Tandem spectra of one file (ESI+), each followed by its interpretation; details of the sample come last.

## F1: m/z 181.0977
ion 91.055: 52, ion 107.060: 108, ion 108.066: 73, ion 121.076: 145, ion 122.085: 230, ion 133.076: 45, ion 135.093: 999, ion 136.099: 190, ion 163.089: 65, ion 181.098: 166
Ion formula C9H13N2O2+; adduct and structure open. (p = 0.99). RT = 148 s.
Assigned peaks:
181.098 C9H13N2O2+ (precursor)
135.093 C8H11N2+ loss of CH2O2
133.076 C8H9N2+ loss of CH4O2
122.085 C7H10N2+•
121.076 C7H9N2+ loss of C2H4O2
107.060 C6H7N2+ loss of C3H6O2
91.055 C7H7+ loss of C2H6N2O2

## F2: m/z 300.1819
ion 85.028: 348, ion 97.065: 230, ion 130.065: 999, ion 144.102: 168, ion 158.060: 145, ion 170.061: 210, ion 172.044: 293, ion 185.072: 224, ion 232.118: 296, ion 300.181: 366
Ion formula C15H26NO5+; adduct and structure open. (p = 0.92). RT = 149 s.
Assigned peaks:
300.181 C15H26NO5+ (precursor)
232.118 C10H18NO5+ loss of C5H8
158.060 C10H8NO+
144.102 C7H14NO2+
130.065 C9H8N+
97.065 C6H9O+
85.028 C4H5O2+

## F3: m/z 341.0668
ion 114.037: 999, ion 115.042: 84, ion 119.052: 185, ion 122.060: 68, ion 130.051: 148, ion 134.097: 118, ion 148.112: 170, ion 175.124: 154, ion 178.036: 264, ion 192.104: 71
Likely formula C11H20N2O4S3 ([M+H]+, ion C11H21N2O4S3+). (p = 0.97). RT = 153 s.
Assigned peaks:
178.036 C6H12NOS2+
175.124 C11H15N2+
148.112 C10H14N+
134.097 C9H12N+
122.060 C7H8NO+
119.052 C5H11OS+
114.037 C5H8NS+
Candidates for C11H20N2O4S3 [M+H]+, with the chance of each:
49% Thujan-3-ol, CC(=O)NC(CSC(S)=NCCCC[S+](C)[O-])C(=O)O
51% not listed

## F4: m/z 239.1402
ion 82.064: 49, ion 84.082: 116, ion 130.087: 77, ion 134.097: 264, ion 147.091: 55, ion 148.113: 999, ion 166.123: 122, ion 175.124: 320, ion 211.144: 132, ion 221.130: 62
Likely formula C12H18N2O3 ([M+H]+, ion C12H19N2O3+). (p = 0.84). RT = 156 s.
Assigned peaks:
221.130 C12H17N2O2+ loss of H2O
211.144 C11H19N2O2+ loss of CO
175.124 C11H15N2+ loss of CH2O2 + H2O
166.123 C10H16NO+ loss of C2H3NO2
148.113 C10H14N+ loss of C2H5NO3
147.091 C9H11N2+ loss of C3H8O3
134.097 C9H12N+
130.087 C6H12NO2+
84.082 C5H10N+

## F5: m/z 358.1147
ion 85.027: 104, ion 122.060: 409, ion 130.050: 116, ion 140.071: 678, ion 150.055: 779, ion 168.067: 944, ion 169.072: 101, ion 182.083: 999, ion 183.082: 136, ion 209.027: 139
Ion formula C15H20NO9+; adduct and structure open. (p = 0.98). RT = 167 s.
Assigned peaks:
182.083 C9H12NO3+
168.067 C8H10NO3+
150.055 C8H8NO2+
140.071 C7H10NO2+
130.050 C5H8NO3+
122.060 C7H8NO+

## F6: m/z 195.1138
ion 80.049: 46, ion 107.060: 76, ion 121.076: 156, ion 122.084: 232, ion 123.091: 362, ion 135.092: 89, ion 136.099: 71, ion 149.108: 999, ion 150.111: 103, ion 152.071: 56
Likely formula C10H14N2O2 ([M+H]+, ion C10H15N2O2+). Class: Diazines. (p = 0.96). RT = 169 s.
Assigned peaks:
152.071 C8H10NO2+ loss of C2H5N
149.108 C9H13N2+ loss of CH2O2
135.092 C8H11N2+ loss of C2H4O2
123.091 C7H11N2+ loss of C3H4O2
122.084 C7H10N2+•
121.076 C7H9N2+ loss of C3H6O2
107.060 C6H7N2+ loss of C4H8O2
80.049 C5H6N+
Candidates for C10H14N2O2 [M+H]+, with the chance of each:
10% 4-(5,6-dimethylpyrazin-2-yl)butanoic acid, Cc1ncc(CCCC(=O)O)nc1C
7% Cc1cnc(C)c(CCCC(=O)O)n1 (in silico)
4% Cc1cnc(CCCC(=O)O)c(C)n1 (in silico)
79% not listed

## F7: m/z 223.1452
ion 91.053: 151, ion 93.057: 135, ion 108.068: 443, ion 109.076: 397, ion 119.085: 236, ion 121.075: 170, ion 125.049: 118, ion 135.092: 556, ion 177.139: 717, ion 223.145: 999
Ion formula C12H19N2O2+; adduct and structure open. Class: Carboxylic acids and derivatives. (p = 1.00). RT = 179 s.
Assigned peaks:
223.145 C12H19N2O2+ (precursor)
177.139 C11H17N2+ loss of CH2O2
135.092 C8H11N2+ loss of C4H8O2
119.085 C9H11+
109.076 C6H9N2+
108.068 C6H8N2+•
93.057 C6H7N+•

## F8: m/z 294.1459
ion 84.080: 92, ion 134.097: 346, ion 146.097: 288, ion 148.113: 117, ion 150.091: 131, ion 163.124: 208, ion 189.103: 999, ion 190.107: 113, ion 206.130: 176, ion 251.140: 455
Likely formula C14H19N3O4 ([M+H]+, ion C14H20N3O4+). Class: Carboxylic acids and derivatives. (p = 0.90). RT = 180 s.
Assigned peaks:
251.140 C13H19N2O3+ loss of HNCO
206.130 C11H16N3O+ loss of C3H4O3
189.103 C11H13N2O+
163.124 C10H15N2+
150.091 C9H12NO+
148.113 C10H14N+
146.097 C10H12N+
134.097 C9H12N+
84.080 C5H10N+

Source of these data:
Organism or sample type: Homo sapiens
MS platform: maXis
Sample metadata: treatment: after probiotic supplement; clinical group: pregnant; method: C18 RP-UHPLC, positive, Bruker maXis Impact; material: urine
Data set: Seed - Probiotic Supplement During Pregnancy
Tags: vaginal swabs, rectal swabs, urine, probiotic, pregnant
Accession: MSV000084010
